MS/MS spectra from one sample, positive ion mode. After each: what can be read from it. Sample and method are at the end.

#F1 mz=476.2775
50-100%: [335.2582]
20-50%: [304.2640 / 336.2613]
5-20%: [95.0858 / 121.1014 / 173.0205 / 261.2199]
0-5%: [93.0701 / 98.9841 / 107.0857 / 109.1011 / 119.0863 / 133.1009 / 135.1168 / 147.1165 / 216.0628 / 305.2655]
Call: Main product ions: 335.2582 C21H35O3+, 304.2640 C20H34NO+, 121.1014 C9H13+, 95.0858 C7H11+. LPE 18:3, C23H42NO7P, [M+H]+; lysophosphatidylethanolamine by its class-specific fragments. The chain is known only by its carbons and double bonds. RT = 388 s

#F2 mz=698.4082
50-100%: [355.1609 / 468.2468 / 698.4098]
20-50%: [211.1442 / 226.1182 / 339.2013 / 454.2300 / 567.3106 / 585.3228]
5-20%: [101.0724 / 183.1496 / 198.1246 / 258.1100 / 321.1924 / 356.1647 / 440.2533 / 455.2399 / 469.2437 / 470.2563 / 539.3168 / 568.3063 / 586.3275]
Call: Main product ions: 585.3228 C26H45N6O9+, 567.3106 C26H43N6O8+, 454.2300 C20H32N5O7+, 226.1182 C10H16N3O3+. Likely formula C32H55N7O10 ([M+H]+, ion C32H56N7O10+). Class: Carboxylic acids and derivatives. Confidence 0.97. RT = 231 s

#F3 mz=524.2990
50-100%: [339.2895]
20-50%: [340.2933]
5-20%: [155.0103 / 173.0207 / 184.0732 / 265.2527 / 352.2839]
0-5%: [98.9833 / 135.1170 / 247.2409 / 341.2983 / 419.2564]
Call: Fragment formulas: 339.2895 C21H39O3+, 173.0207 C3H10O6P+. Tentative: LPS 18:1 (C24H46NO9P, [M+H]+). (lysophosphatidylserine). RT = 421 s

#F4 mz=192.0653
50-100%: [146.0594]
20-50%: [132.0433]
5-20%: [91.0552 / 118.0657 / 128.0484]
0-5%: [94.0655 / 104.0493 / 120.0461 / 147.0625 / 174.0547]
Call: Peaks explained: 146.0594 C9H8NO+, 118.0657 C8H8N+. (2-oxo-2,3-dihydro-1H-indol-3-yl)acetic acid, C10H9NO3, [M+H]+, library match (level 2). SMILES O=C(O)CC1C(=O)Nc2ccccc21 Ambiguous: O=C(O)Cc1c(O)[nH]c2ccccc12 fits too. RT = 31 s

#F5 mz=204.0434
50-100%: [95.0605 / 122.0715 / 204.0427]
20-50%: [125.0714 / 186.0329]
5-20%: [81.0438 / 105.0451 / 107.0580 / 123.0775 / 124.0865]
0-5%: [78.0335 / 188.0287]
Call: Peaks explained: 186.0329 C6H8N3O2S+, 125.0714 C6H9N2O+, 122.0715 C6H8N3+, 105.0451 C6H5N2+, 95.0605 C5H7N2+, 81.0438 C4H5N2+. Ion formula C6H10N3O3S+; adduct and structure open. Confidence 0.99. RT = 177 s

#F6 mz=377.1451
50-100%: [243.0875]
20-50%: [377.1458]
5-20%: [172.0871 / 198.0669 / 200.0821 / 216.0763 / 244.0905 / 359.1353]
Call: Main product ions: 359.1353 C17H19N4O5+, 200.0821 C11H10N3O+, 198.0669 C11H8N3O+, 172.0871 C10H10N3+. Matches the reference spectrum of Riboflavin. Formula C17H20N4O6, ion [M+H]+, structure Cc1cc2nc3c(=O)[nH]c(=O)nc-3n(CC(O)C(O)C(O)CO)c2cc1C. Compound class: Organoheterocyclic compounds / Pteridines and derivatives. RT = 196 s

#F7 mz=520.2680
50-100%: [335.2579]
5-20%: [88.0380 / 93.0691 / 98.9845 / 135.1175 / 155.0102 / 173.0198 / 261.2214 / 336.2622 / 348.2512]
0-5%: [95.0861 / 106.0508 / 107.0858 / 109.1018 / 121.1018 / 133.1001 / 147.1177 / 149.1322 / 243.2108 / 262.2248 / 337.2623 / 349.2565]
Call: Fragments: 335.2579 C21H35O3+, 261.2214 C18H29O+, 155.0102 C3H8O5P+, 135.1175 C10H15+, 98.9845 H4O4P+, 93.0691 C7H9+. Ion formula C24H43NO9P+; adduct and structure open. Class: Glycerophospholipids. Confidence 0.99. RT = 382 s

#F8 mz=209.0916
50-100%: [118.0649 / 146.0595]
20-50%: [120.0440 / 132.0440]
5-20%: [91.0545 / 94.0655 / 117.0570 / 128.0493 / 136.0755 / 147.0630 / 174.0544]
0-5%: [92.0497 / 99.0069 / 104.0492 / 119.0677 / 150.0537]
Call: Fragment formulas: 146.0595 C9H8NO+, 132.0440 C8H6NO+, 120.0440 C7H6NO+, 118.0649 C8H8N+. [M+H]+ of Kynurenine (C10H12N2O3); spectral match. Nc1ccccc1C(=O)CC(N)C(=O)O Regioisomers cannot be ruled out by MS2. RT = 30 s

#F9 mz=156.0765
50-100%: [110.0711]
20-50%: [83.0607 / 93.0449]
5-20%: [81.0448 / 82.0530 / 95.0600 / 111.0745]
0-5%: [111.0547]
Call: Assigned ions: 110.0711 C5H8N3+, 93.0449 C5H5N2+, 83.0607 C4H7N2+, 81.0448 C4H5N2+. histidine, C6H9N3O2, [M+H]+, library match (level 2). SMILES NC(Cc1cnc[nH]1)C(=O)O No standard was run, so an isomer is possible. Class: Organic acids and derivatives / Carboxylic acids and derivatives. RT = 15 s

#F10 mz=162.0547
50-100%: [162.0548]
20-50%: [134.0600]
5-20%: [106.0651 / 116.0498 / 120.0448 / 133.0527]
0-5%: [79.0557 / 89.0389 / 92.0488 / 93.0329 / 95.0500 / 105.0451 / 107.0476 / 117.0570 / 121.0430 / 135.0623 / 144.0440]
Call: Fragments: 134.0600 C8H8NO+, 120.0448 C7H6NO+, 116.0498 C8H6N+, 106.0651 C7H8N+. Likely formula C9H7NO2 ([M+H]+, ion C9H8NO2+). Confidence 0.95. RT = 49 s

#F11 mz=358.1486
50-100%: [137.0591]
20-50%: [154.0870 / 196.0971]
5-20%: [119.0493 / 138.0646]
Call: Main product ions: 196.0971 C10H14NO3+, 154.0870 C8H12NO2+, 137.0591 C8H9O2+. Likely formula C16H23NO8 ([M+H]+, ion C16H24NO8+). Class: Organooxygen compounds. Confidence 0.98. RT = 62 s.
Chance of each structure for C16H23NO8 [M+H]+: CC(=O)NCCc1ccc(O)c(OC2OC(CO)C(O)C(O)C2O)c1 (in silico) 12% | CC(=O)NCCc1ccc(OC2OC(CO)C(O)C(O)C2O)c(O)c1 (in silico) 7% | none of these 81%

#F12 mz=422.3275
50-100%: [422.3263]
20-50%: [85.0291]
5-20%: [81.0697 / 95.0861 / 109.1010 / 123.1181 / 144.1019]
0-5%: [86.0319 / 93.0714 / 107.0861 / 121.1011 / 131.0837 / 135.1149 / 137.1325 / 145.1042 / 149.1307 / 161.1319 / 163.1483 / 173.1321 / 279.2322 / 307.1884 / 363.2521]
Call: Lipid: CAR 18:3 (C25H43NO4, [M+H]+). RT = 410 s

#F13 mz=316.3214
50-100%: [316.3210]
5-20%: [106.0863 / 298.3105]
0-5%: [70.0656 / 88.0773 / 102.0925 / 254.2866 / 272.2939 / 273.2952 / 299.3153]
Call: Main product ions: 298.3105 C19H40NO+, 272.2939 C17H38NO+. Ion formula C19H42NO2+; adduct and structure open. Confidence 1.00. RT = 406 s

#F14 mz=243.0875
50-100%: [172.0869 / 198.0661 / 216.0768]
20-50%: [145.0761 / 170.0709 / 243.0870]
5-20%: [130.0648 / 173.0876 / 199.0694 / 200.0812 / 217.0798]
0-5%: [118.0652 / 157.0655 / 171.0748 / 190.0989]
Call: Assigned ions: 216.0768 C11H10N3O2+, 198.0661 C11H8N3O+, 172.0869 C10H10N3+. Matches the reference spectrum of lumichrome. Formula C12H10N4O2, ion [M+H]+, structure Cc1cc2nc3[nH]c(=O)[nH]c(=O)c3nc2cc1C. RT = 239 s

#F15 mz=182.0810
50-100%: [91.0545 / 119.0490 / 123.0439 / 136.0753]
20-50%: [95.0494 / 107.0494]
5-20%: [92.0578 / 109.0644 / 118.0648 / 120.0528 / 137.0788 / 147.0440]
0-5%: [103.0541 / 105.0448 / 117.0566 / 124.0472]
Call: Losses: CH2O2 (formic acid (or H2O + CO)) to 136.0753, C2H5NO2 (glycine) to 107.0494. Marker ions: 136.0753 tyrosine immonium, 107.0494 hydroxybenzyl, 91.0545 benzyl/tropylium. Putatively Tyrosine (C9H11NO3, [M+H]+): NC(Cc1ccc(O)cc1)C(=O)O. Belongs to Organic acids and derivatives > Carboxylic acids and derivatives. RT = 20 s

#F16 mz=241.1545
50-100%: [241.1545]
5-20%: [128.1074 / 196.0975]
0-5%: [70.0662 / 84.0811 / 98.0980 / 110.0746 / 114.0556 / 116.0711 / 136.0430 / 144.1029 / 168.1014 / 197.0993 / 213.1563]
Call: Fragments: 196.0975 C10H14NO3+, 168.1014 C9H14NO2+, 128.1074 C7H14NO+, 116.0711 C5H10NO2+, 114.0556 C5H8NO2+, 84.0811 C5H10N+. Ion formula C12H21N2O3+; adduct and structure open. Confidence 0.95. RT = 25 s

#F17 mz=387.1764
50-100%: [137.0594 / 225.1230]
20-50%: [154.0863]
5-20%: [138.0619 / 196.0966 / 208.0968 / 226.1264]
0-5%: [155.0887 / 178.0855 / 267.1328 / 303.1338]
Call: Likely formula C17H26N2O8 ([M+H]+, ion C17H27N2O8+). Class: Organooxygen compounds. Confidence 0.98. RT = 24 s.
Chance of each structure for C17H26N2O8 [M+H]+: O=C(CCNC1OC(CO)C(O)C(O)C1O)NCCc1ccc(O)c(O)c1 (in silico) 8% | NCCC(=O)NCCc1ccc(O)c(OC2OC(CO)C(O)C(O)C2O)c1 (in silico) 4% | none of these 88%

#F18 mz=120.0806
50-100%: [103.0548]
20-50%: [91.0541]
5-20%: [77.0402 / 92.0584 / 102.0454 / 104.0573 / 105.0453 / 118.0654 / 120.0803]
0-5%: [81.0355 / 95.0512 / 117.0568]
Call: Ion formula C8H10N+; adduct and structure open. Confidence 1.00. RT = 31 s

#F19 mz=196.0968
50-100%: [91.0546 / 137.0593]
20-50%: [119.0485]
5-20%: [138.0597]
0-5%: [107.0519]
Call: Fragment formulas: 137.0593 C8H9O2+, 91.0546 C7H7+. Ion formula C10H14NO3+; adduct and structure open. Class: Phenols. Confidence 1.00. RT = 59 s

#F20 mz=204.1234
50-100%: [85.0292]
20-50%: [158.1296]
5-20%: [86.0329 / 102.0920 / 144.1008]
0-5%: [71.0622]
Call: Ion formula C9H18NO4+; adduct and structure open. Confidence 1.00. RT = 19 s

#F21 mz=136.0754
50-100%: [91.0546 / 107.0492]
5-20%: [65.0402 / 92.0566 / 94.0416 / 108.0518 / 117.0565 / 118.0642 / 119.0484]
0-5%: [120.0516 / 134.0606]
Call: Fragment formulas: 119.0484 C8H7O+, 107.0492 C7H7O+, 91.0546 C7H7+. Ion formula C8H10NO+; adduct and structure open. May be an in-source fragment. Confidence 1.00. Co-elutes with F15, which gives this ion as a fragment: possibly formed in the source. RT = 20 s

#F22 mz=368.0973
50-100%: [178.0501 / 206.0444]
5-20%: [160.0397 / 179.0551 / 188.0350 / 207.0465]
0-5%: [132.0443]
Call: Peaks explained: 206.0444 C10H8NO4+, 188.0350 C10H6NO3+, 178.0501 C9H8NO3+, 160.0397 C9H6NO2+. Ion formula C16H18NO9+; adduct and structure open. Confidence 1.00. RT = 39 s

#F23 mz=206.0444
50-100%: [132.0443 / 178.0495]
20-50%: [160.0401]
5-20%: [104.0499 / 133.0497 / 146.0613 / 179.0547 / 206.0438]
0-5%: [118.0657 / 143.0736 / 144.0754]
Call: Neutral losses: CO (carbon monoxide) to 178.0495, CH2O2 (formic acid (or H2O + CO)) to 160.0401. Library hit: xanthurenic acid; C10H7NO4; [M+H]+; O=C(O)c1cc(=O)c2cccc(O)c2[nH]1. No standard was run, so an isomer is possible. RT = 64 s

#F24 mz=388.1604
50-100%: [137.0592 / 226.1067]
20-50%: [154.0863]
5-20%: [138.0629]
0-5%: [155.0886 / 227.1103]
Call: Likely formula C17H25NO9 ([M+H]+, ion C17H26NO9+). Confidence 0.97. RT = 48 s.
Chance of each structure for C17H25NO9 [M+H]+: O=C(CCOC1OC(CO)C(O)C(O)C1O)NCCc1ccc(O)c(O)c1 (in silico) 19% | none of these 81%

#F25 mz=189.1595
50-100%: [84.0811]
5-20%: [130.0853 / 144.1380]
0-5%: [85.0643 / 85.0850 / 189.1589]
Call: Peaks explained: 144.1380 C8H18NO+, 130.0853 C6H12NO2+, 85.0643 C5H9O+, 84.0811 C5H10N+. Putatively Nepsilon,nepsilon,nepsilon-trimethyllysine (C9H20N2O2, [M+H]+): C(CCC(N)C(=O)[O-])C[N+](C)(C)C Stereochemistry is not determined. Belongs to Organic acids and derivatives > Carboxylic acids and derivatives. RT = 15 s

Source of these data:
Source given for the study: food metagenome
Acquired on: maXis
Study design: Food and beverage samples from Italy, including plants, insects, dairy and processed foods, were profiled by untargeted LC-MS/MS after ethanol-water extraction. The design is a survey of many food types, with no treatment groups.
This injection: extract: ethanol-water (19:1); material: silkworm; method: C18 reverse phase, positive ESI, maXis Impact HD
Project: GFOP - Food - Italy - Italy plate2
